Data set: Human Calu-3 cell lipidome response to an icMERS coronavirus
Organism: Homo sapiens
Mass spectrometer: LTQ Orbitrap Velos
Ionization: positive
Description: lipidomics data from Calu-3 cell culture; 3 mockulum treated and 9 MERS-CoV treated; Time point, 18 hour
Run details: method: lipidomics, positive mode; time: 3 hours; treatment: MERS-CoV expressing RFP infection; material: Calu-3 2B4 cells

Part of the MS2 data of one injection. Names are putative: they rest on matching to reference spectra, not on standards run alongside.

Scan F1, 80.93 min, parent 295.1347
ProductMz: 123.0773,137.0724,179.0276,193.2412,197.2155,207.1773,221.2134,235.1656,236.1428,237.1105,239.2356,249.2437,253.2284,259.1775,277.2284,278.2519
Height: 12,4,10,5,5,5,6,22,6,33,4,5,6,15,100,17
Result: No annotation.

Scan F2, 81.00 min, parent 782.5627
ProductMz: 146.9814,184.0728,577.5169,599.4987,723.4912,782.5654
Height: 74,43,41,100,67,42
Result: Lipid PC 34:1 (C42H82NO8P, [M+Na]+); chains and positions are not fixed.
Peaks: 146.9814 = C2H5NaO4P+ | 599.4987 = C37H68NaO4+ (C5H14NO4P lost) | 723.4912 = C39H73NaO8P+ (C3H9N lost) | 782.5654 = precursor

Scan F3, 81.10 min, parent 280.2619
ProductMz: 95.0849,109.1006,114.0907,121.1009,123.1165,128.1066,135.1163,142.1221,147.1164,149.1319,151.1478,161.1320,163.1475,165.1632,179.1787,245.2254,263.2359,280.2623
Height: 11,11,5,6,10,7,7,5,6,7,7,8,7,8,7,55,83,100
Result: The ion is C18H34NO+. Class: Fatty Acyls.
Peaks: 95.0849 = C7H11+ (C11H23NO lost) | 109.1006 = C8H13+ (C10H21NO lost) | 114.0907 = C6H12NO+ (C12H22 lost) | 121.1009 = C9H13+ (C9H21NO lost) | 123.1165 = C9H15+ (C9H19NO lost) | 128.1066 = C7H14NO+ (C11H20 lost) | 135.1163 = C10H15+ (C8H19NO lost) | 142.1221 = C8H16NO+ (C10H18 lost) | 147.1164 = C11H15+ (C7H19NO lost) | 149.1319 = C11H17+ (C7H17NO lost) | 151.1478 = C11H19+ (C7H15NO lost) | 163.1475 = C12H19+ (C6H15NO lost) | 165.1632 = C12H21+ (C6H13NO lost) | 179.1787 = C13H23+ (C5H11NO lost) | 245.2254 = C18H29+ (H2O + NH3 lost) | 263.2359 = C18H31O+ (NH3 lost) | 280.2623 = precursor

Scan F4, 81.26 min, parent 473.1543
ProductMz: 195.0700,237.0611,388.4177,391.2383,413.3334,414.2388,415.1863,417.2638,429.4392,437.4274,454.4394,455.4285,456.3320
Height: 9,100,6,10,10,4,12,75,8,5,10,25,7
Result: No confident match or formula.

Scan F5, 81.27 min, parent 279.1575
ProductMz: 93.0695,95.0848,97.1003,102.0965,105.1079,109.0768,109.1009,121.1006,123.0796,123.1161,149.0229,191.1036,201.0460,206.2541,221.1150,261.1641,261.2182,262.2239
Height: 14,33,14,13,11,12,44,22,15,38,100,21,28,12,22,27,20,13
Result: Likely formula C16H22O4 ([M+H]+, ion C16H23O4+). Class: Benzene and substituted derivatives.
Peaks: 93.0695 = C7H9+ (C9H14O4 lost) | 95.0848 = C7H11+ (C9H12O4 lost) | 97.1003 = C7H13+ (C9H10O4 lost) | 109.1009 = C8H13+ (C8H10O4 lost) | 121.1006 = C9H13+ (C7H10O4 lost) | 123.0796 = C8H11O+ (C8H12O3 lost) | 123.1161 = C9H15+ (C7H8O4 lost) | 149.0229 = C8H5O3+ (C8H18O lost)
Structure candidates for C16H22O4 [M+H]+, most likely first: 0.30 Dibutyl phthalate, CCCCOC(=O)c1ccccc1C(=O)OCCCC | 0.05 Diisobutyl phthalate, CC(C)COC(=O)c1ccccc1C(=O)OCC(C)C | 0.65 something else

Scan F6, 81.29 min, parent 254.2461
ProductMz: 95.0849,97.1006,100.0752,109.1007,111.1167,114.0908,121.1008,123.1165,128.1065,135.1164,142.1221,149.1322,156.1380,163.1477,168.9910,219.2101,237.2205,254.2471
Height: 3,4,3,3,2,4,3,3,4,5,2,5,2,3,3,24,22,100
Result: The ion is C16H32NO+. Class: Fatty Acyls.
Peaks: 95.0849 = C7H11+ (C9H21NO lost) | 97.1006 = C7H13+ (C9H19NO lost) | 100.0752 = C5H10NO+ (C11H22 lost) | 109.1007 = C8H13+ (C8H19NO lost) | 111.1167 = C8H15+ (C8H17NO lost) | 114.0908 = C6H12NO+ (C10H20 lost) | 121.1008 = C9H13+ (C7H19NO lost) | 123.1165 = C9H15+ (C7H17NO lost) | 128.1065 = C7H14NO+ (C9H18 lost) | 135.1164 = C10H15+ (C6H17NO lost) | 142.1221 = C8H16NO+ (C8H16 lost) | 156.1380 = C9H18NO+ (C7H14 lost) | 219.2101 = C16H27+ (H2O + NH3 lost) | 237.2205 = C16H29O+ (NH3 lost) | 254.2471 = precursor

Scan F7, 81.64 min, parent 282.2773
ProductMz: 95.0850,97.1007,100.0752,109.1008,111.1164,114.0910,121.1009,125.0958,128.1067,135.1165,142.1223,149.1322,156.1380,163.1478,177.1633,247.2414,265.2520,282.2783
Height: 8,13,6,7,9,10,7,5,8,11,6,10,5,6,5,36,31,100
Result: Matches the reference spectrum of FA 18:1 amide: C18H35NO, ion [M+H]+. The chain is known only by its carbons and double bonds. (fatty acid amide).
Peaks: 95.0850 = C7H11+ (C11H25NO lost) | 97.1007 = C7H13+ (C11H23NO lost) | 100.0752 = C5H10NO+ (C13H26 lost) | 109.1008 = C8H13+ (C10H23NO lost) | 111.1164 = C8H15+ (C10H21NO lost) | 114.0910 = C6H12NO+ (C12H24 lost) | 121.1009 = C9H13+ (C9H23NO lost) | 125.0958 = C8H13O+ (C10H23N lost) | 128.1067 = C7H14NO+ (C11H22 lost) | 135.1165 = C10H15+ (C8H21NO lost) | 142.1223 = C8H16NO+ (C10H20 lost) | 149.1322 = C11H17+ (C7H19NO lost) | 156.1380 = C9H18NO+ (C9H18 lost) | 247.2414 = C18H31+ (H2O + NH3 lost) | 265.2520 = C18H33O+ (NH3 lost) | 282.2783 = precursor

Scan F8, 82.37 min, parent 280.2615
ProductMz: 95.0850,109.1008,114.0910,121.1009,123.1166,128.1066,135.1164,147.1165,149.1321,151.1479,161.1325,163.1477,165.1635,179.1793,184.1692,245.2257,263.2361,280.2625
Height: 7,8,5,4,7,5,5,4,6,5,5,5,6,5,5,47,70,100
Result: The ion is C18H34NO+. Class: Fatty Acyls.
Peaks: 95.0850 = C7H11+ (C11H23NO lost) | 109.1008 = C8H13+ (C10H21NO lost) | 114.0910 = C6H12NO+ (C12H22 lost) | 121.1009 = C9H13+ (C9H21NO lost) | 123.1166 = C9H15+ (C9H19NO lost) | 128.1066 = C7H14NO+ (C11H20 lost) | 135.1164 = C10H15+ (C8H19NO lost) | 147.1165 = C11H15+ (C7H19NO lost) | 149.1321 = C11H17+ (C7H17NO lost) | 151.1479 = C11H19+ (C7H15NO lost) | 163.1477 = C12H19+ (C6H15NO lost) | 165.1635 = C12H21+ (C6H13NO lost) | 179.1793 = C13H23+ (C5H11NO lost) | 184.1692 = C11H22NO+ (C7H12 lost) | 245.2257 = C18H29+ (H2O + NH3 lost) | 263.2361 = C18H31O+ (NH3 lost) | 280.2625 = precursor

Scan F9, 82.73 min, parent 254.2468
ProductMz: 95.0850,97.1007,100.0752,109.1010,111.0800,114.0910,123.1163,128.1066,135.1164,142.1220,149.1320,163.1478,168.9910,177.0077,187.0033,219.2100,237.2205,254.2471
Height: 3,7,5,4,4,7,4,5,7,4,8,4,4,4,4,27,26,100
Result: Likely formula C16H31NO ([M+H]+, ion C16H32NO+).
Peaks: 95.0850 = C7H11+ (C9H21NO lost) | 97.1007 = C7H13+ (C9H19NO lost) | 100.0752 = C5H10NO+ (C11H22 lost) | 109.1010 = C8H13+ (C8H19NO lost) | 111.0800 = C7H11O+ (C9H21N lost) | 114.0910 = C6H12NO+ (C10H20 lost) | 123.1163 = C9H15+ (C7H17NO lost) | 128.1066 = C7H14NO+ (C9H18 lost) | 135.1164 = C10H15+ (C6H17NO lost) | 142.1220 = C8H16NO+ (C8H16 lost) | 219.2100 = C16H27+ (H2O + NH3 lost) | 237.2205 = C16H29O+ (NH3 lost) | 254.2471 = precursor

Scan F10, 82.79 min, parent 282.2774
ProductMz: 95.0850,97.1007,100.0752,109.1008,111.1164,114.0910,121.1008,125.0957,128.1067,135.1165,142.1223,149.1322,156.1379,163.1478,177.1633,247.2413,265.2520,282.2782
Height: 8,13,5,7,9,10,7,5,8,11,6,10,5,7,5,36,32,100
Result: Lipid FA 18:1 amide (C18H35NO, [M+H]+), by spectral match. Double-bond position and branching are not determined.
Peaks: 95.0850 = C7H11+ (C11H25NO lost) | 97.1007 = C7H13+ (C11H23NO lost) | 100.0752 = C5H10NO+ (C13H26 lost) | 109.1008 = C8H13+ (C10H23NO lost) | 111.1164 = C8H15+ (C10H21NO lost) | 114.0910 = C6H12NO+ (C12H24 lost) | 121.1008 = C9H13+ (C9H23NO lost) | 125.0957 = C8H13O+ (C10H23N lost) | 128.1067 = C7H14NO+ (C11H22 lost) | 135.1165 = C10H15+ (C8H21NO lost) | 142.1223 = C8H16NO+ (C10H20 lost) | 149.1322 = C11H17+ (C7H19NO lost) | 156.1379 = C9H18NO+ (C9H18 lost) | 247.2413 = C18H31+ (H2O + NH3 lost) | 265.2520 = C18H33O+ (NH3 lost) | 282.2782 = precursor

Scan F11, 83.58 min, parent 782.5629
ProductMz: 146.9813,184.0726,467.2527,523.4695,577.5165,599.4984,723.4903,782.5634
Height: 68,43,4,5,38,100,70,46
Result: Lipid PC 34:1 (C42H82NO8P, [M+Na]+); chains and positions are not fixed.
Peaks: 146.9813 = C2H5NaO4P+ | 467.2527 = C23H41NaO6P+ | 599.4984 = C37H68NaO4+ (C5H14NO4P lost) | 723.4903 = C39H73NaO8P+ (C3H9N lost) | 782.5634 = precursor

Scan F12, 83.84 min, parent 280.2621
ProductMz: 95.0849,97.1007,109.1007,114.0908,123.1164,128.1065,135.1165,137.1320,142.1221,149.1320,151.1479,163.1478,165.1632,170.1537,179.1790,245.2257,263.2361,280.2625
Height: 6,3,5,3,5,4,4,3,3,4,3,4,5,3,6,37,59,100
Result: The ion is C18H34NO+. Class: Fatty Acyls.
Peaks: 95.0849 = C7H11+ (C11H23NO lost) | 97.1007 = C7H13+ (C11H21NO lost) | 109.1007 = C8H13+ (C10H21NO lost) | 114.0908 = C6H12NO+ (C12H22 lost) | 123.1164 = C9H15+ (C9H19NO lost) | 128.1065 = C7H14NO+ (C11H20 lost) | 135.1165 = C10H15+ (C8H19NO lost) | 137.1320 = C10H17+ (C8H17NO lost) | 142.1221 = C8H16NO+ (C10H18 lost) | 149.1320 = C11H17+ (C7H17NO lost) | 151.1479 = C11H19+ (C7H15NO lost) | 163.1478 = C12H19+ (C6H15NO lost) | 165.1632 = C12H21+ (C6H13NO lost) | 170.1537 = C10H20NO+ (C8H14 lost) | 179.1790 = C13H23+ (C5H11NO lost) | 245.2257 = C18H29+ (H2O + NH3 lost) | 263.2361 = C18H31O+ (NH3 lost) | 280.2625 = precursor

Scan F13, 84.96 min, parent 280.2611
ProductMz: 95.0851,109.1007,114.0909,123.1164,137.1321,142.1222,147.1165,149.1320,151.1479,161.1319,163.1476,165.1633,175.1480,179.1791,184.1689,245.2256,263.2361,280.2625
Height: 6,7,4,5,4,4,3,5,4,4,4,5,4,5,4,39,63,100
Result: The ion is C18H34NO+. Class: Fatty Acyls.
Peaks: 95.0851 = C7H11+ (C11H23NO lost) | 109.1007 = C8H13+ (C10H21NO lost) | 114.0909 = C6H12NO+ (C12H22 lost) | 123.1164 = C9H15+ (C9H19NO lost) | 137.1321 = C10H17+ (C8H17NO lost) | 142.1222 = C8H16NO+ (C10H18 lost) | 147.1165 = C11H15+ (C7H19NO lost) | 149.1320 = C11H17+ (C7H17NO lost) | 151.1479 = C11H19+ (C7H15NO lost) | 163.1476 = C12H19+ (C6H15NO lost) | 165.1633 = C12H21+ (C6H13NO lost) | 179.1791 = C13H23+ (C5H11NO lost) | 184.1689 = C11H22NO+ (C7H12 lost) | 245.2256 = C18H29+ (H2O + NH3 lost) | 263.2361 = C18H31O+ (NH3 lost) | 280.2625 = precursor

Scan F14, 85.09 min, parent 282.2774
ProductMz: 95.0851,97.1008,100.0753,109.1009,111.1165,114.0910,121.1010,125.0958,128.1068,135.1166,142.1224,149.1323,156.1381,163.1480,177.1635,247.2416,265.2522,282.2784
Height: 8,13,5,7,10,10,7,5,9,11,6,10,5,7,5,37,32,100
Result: Lipid FA 18:1 amide (C18H35NO, [M+H]+), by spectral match. Class: fatty acid amide.
Peaks: 95.0851 = C7H11+ (C11H25NO lost) | 97.1008 = C7H13+ (C11H23NO lost) | 100.0753 = C5H10NO+ (C13H26 lost) | 109.1009 = C8H13+ (C10H23NO lost) | 111.1165 = C8H15+ (C10H21NO lost) | 114.0910 = C6H12NO+ (C12H24 lost) | 121.1010 = C9H13+ (C9H23NO lost) | 125.0958 = C8H13O+ (C10H23N lost) | 128.1068 = C7H14NO+ (C11H22 lost) | 135.1166 = C10H15+ (C8H21NO lost) | 142.1224 = C8H16NO+ (C10H20 lost) | 149.1323 = C11H17+ (C7H19NO lost) | 156.1381 = C9H18NO+ (C9H18 lost) | 247.2416 = C18H31+ (H2O + NH3 lost) | 265.2522 = C18H33O+ (NH3 lost) | 282.2784 = precursor

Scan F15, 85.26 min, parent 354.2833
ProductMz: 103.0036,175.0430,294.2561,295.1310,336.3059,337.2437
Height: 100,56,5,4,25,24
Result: Not annotated.

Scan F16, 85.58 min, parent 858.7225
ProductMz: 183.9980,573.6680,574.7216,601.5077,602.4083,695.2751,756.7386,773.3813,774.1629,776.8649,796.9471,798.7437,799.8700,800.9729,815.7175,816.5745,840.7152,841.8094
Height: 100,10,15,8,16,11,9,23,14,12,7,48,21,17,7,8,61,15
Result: Not annotated.

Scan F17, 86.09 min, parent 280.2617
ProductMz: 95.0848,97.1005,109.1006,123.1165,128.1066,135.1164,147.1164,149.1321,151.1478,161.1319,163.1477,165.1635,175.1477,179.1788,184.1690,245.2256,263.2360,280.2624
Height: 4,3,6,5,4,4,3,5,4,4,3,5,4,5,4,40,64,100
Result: The ion is C18H34NO+. Class: Fatty Acyls.
Peaks: 95.0848 = C7H11+ (C11H23NO lost) | 97.1005 = C7H13+ (C11H21NO lost) | 109.1006 = C8H13+ (C10H21NO lost) | 123.1165 = C9H15+ (C9H19NO lost) | 128.1066 = C7H14NO+ (C11H20 lost) | 135.1164 = C10H15+ (C8H19NO lost) | 147.1164 = C11H15+ (C7H19NO lost) | 149.1321 = C11H17+ (C7H17NO lost) | 151.1478 = C11H19+ (C7H15NO lost) | 163.1477 = C12H19+ (C6H15NO lost) | 165.1635 = C12H21+ (C6H13NO lost) | 179.1788 = C13H23+ (C5H11NO lost) | 184.1690 = C11H22NO+ (C7H12 lost) | 245.2256 = C18H29+ (H2O + NH3 lost) | 263.2360 = C18H31O+ (NH3 lost) | 280.2624 = precursor

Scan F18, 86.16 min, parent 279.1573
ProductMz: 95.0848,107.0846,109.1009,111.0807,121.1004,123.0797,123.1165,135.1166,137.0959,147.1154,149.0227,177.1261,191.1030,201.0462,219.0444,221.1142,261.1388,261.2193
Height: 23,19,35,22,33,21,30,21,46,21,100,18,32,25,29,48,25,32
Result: The ion is C16H23O4+. Class: Benzene and substituted derivatives.
Peaks: 95.0848 = C7H11+ (C9H12O4 lost) | 107.0846 = C8H11+ (C8H12O4 lost) | 109.1009 = C8H13+ (C8H10O4 lost) | 111.0807 = C7H11O+ (C9H12O3 lost) | 121.1004 = C9H13+ (C7H10O4 lost) | 123.0797 = C8H11O+ (C8H12O3 lost) | 123.1165 = C9H15+ (C7H8O4 lost) | 135.1166 = C10H15+ (C6H8O4 lost) | 137.0959 = C9H13O+ (C7H10O3 lost) | 149.0227 = C8H5O3+ (C8H18O lost) | 177.1261 = C12H17O+ (C4H6O3 lost)
Structure candidates for C16H22O4 [M+H]+, most likely first: 0.07 Octyl hydrogen phthalate, CCCCCCCCOC(=O)c1ccccc1C(=O)O | 0.05 Diisobutyl phthalate, CC(C)COC(=O)c1ccccc1C(=O)OCC(C)C | 0.04 C=CCOC(=O)C1(C)C(=O)CCC1CCC=CC(C)=O | 0.84 something else

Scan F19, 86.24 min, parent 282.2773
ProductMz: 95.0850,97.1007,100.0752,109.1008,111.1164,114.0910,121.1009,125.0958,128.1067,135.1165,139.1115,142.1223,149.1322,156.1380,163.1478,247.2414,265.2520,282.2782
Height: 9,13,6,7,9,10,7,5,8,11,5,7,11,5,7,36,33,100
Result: [M+H]+ of FA 18:1 amide, C18H35NO; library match, given at the level the spectrum supports. Belongs to fatty acid amide.
Peaks: 95.0850 = C7H11+ (C11H25NO lost) | 97.1007 = C7H13+ (C11H23NO lost) | 100.0752 = C5H10NO+ (C13H26 lost) | 109.1008 = C8H13+ (C10H23NO lost) | 111.1164 = C8H15+ (C10H21NO lost) | 114.0910 = C6H12NO+ (C12H24 lost) | 121.1009 = C9H13+ (C9H23NO lost) | 125.0958 = C8H13O+ (C10H23N lost) | 128.1067 = C7H14NO+ (C11H22 lost) | 135.1165 = C10H15+ (C8H21NO lost) | 139.1115 = C9H15O+ (C9H21N lost) | 142.1223 = C8H16NO+ (C10H20 lost) | 149.1322 = C11H17+ (C7H19NO lost) | 156.1380 = C9H18NO+ (C9H18 lost) | 247.2414 = C18H31+ (H2O + NH3 lost) | 265.2520 = C18H33O+ (NH3 lost) | 282.2782 = precursor

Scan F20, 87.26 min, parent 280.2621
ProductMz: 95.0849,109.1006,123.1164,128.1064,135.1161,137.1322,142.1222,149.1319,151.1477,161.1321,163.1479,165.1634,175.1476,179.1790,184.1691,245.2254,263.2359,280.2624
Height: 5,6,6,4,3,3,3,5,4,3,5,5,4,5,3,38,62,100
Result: The ion is C18H34NO+. Class: Fatty Acyls.
Peaks: 95.0849 = C7H11+ (C11H23NO lost) | 109.1006 = C8H13+ (C10H21NO lost) | 123.1164 = C9H15+ (C9H19NO lost) | 128.1064 = C7H14NO+ (C11H20 lost) | 135.1161 = C10H15+ (C8H19NO lost) | 137.1322 = C10H17+ (C8H17NO lost) | 142.1222 = C8H16NO+ (C10H18 lost) | 149.1319 = C11H17+ (C7H17NO lost) | 151.1477 = C11H19+ (C7H15NO lost) | 163.1479 = C12H19+ (C6H15NO lost) | 165.1634 = C12H21+ (C6H13NO lost) | 179.1790 = C13H23+ (C5H11NO lost) | 184.1691 = C11H22NO+ (C7H12 lost) | 245.2254 = C18H29+ (H2O + NH3 lost) | 263.2359 = C18H31O+ (NH3 lost) | 280.2624 = precursor

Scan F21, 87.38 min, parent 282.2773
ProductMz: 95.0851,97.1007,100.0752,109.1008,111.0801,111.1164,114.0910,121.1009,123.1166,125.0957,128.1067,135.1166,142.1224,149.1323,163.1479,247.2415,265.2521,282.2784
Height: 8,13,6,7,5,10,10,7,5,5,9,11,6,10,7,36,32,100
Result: Lipid FA 18:1 amide (C18H35NO, [M+H]+), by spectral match.
Peaks: 95.0851 = C7H11+ (C11H25NO lost) | 97.1007 = C7H13+ (C11H23NO lost) | 100.0752 = C5H10NO+ (C13H26 lost) | 109.1008 = C8H13+ (C10H23NO lost) | 111.0801 = C7H11O+ (C11H25N lost) | 111.1164 = C8H15+ (C10H21NO lost) | 114.0910 = C6H12NO+ (C12H24 lost) | 121.1009 = C9H13+ (C9H23NO lost) | 123.1166 = C9H15+ (C9H21NO lost) | 125.0957 = C8H13O+ (C10H23N lost) | 128.1067 = C7H14NO+ (C11H22 lost) | 135.1166 = C10H15+ (C8H21NO lost) | 142.1224 = C8H16NO+ (C10H20 lost) | 149.1323 = C11H17+ (C7H19NO lost) | 247.2415 = C18H31+ (H2O + NH3 lost) | 265.2521 = C18H33O+ (NH3 lost) | 282.2784 = precursor

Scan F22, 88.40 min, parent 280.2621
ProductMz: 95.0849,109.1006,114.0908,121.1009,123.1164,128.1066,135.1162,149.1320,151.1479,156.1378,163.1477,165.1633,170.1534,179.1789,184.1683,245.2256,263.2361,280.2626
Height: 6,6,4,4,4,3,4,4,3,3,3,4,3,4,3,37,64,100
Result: The ion is C18H34NO+. Class: Fatty Acyls.
Peaks: 95.0849 = C7H11+ (C11H23NO lost) | 109.1006 = C8H13+ (C10H21NO lost) | 114.0908 = C6H12NO+ (C12H22 lost) | 121.1009 = C9H13+ (C9H21NO lost) | 123.1164 = C9H15+ (C9H19NO lost) | 128.1066 = C7H14NO+ (C11H20 lost) | 135.1162 = C10H15+ (C8H19NO lost) | 149.1320 = C11H17+ (C7H17NO lost) | 151.1479 = C11H19+ (C7H15NO lost) | 156.1378 = C9H18NO+ (C9H16 lost) | 163.1477 = C12H19+ (C6H15NO lost) | 165.1633 = C12H21+ (C6H13NO lost) | 170.1534 = C10H20NO+ (C8H14 lost) | 179.1789 = C13H23+ (C5H11NO lost) | 184.1683 = C11H22NO+ (C7H12 lost) | 245.2256 = C18H29+ (H2O + NH3 lost) | 263.2361 = C18H31O+ (NH3 lost) | 280.2626 = precursor

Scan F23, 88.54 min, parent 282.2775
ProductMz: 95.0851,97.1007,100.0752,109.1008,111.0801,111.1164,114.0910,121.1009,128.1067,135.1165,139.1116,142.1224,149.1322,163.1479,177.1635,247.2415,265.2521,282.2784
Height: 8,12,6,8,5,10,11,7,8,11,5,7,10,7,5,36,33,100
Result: FA 18:1 amide, C18H35NO, [M+H]+ (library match).
Peaks: 95.0851 = C7H11+ (C11H25NO lost) | 97.1007 = C7H13+ (C11H23NO lost) | 100.0752 = C5H10NO+ (C13H26 lost) | 109.1008 = C8H13+ (C10H23NO lost) | 111.0801 = C7H11O+ (C11H25N lost) | 111.1164 = C8H15+ (C10H21NO lost) | 114.0910 = C6H12NO+ (C12H24 lost) | 121.1009 = C9H13+ (C9H23NO lost) | 128.1067 = C7H14NO+ (C11H22 lost) | 135.1165 = C10H15+ (C8H21NO lost) | 139.1116 = C9H15O+ (C9H21N lost) | 142.1224 = C8H16NO+ (C10H20 lost) | 149.1322 = C11H17+ (C7H19NO lost) | 247.2415 = C18H31+ (H2O + NH3 lost) | 265.2521 = C18H33O+ (NH3 lost) | 282.2784 = precursor

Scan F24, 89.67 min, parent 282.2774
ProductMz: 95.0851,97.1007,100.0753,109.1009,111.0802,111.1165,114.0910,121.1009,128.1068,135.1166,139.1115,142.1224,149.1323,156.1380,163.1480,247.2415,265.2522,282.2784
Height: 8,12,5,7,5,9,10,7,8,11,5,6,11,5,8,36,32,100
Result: C18H35NO, seen as [M+H]+: FA 18:1 amide.
Peaks: 95.0851 = C7H11+ (C11H25NO lost) | 97.1007 = C7H13+ (C11H23NO lost) | 100.0753 = C5H10NO+ (C13H26 lost) | 109.1009 = C8H13+ (C10H23NO lost) | 111.0802 = C7H11O+ (C11H25N lost) | 111.1165 = C8H15+ (C10H21NO lost) | 114.0910 = C6H12NO+ (C12H24 lost) | 121.1009 = C9H13+ (C9H23NO lost) | 128.1068 = C7H14NO+ (C11H22 lost) | 135.1166 = C10H15+ (C8H21NO lost) | 139.1115 = C9H15O+ (C9H21N lost) | 142.1224 = C8H16NO+ (C10H20 lost) | 149.1323 = C11H17+ (C7H19NO lost) | 156.1380 = C9H18NO+ (C9H18 lost) | 247.2415 = C18H31+ (H2O + NH3 lost) | 265.2522 = C18H33O+ (NH3 lost) | 282.2784 = precursor

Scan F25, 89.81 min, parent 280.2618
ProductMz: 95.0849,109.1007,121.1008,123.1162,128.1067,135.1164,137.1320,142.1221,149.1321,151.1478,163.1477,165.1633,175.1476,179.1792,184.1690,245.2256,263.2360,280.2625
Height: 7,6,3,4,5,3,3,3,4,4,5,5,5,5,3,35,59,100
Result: The ion is C18H34NO+.
Peaks: 95.0849 = C7H11+ (C11H23NO lost) | 109.1007 = C8H13+ (C10H21NO lost) | 121.1008 = C9H13+ (C9H21NO lost) | 123.1162 = C9H15+ (C9H19NO lost) | 128.1067 = C7H14NO+ (C11H20 lost) | 135.1164 = C10H15+ (C8H19NO lost) | 137.1320 = C10H17+ (C8H17NO lost) | 142.1221 = C8H16NO+ (C10H18 lost) | 149.1321 = C11H17+ (C7H17NO lost) | 151.1478 = C11H19+ (C7H15NO lost) | 163.1477 = C12H19+ (C6H15NO lost) | 165.1633 = C12H21+ (C6H13NO lost) | 179.1792 = C13H23+ (C5H11NO lost) | 184.1690 = C11H22NO+ (C7H12 lost) | 245.2256 = C18H29+ (H2O + NH3 lost) | 263.2360 = C18H31O+ (NH3 lost) | 280.2625 = precursor
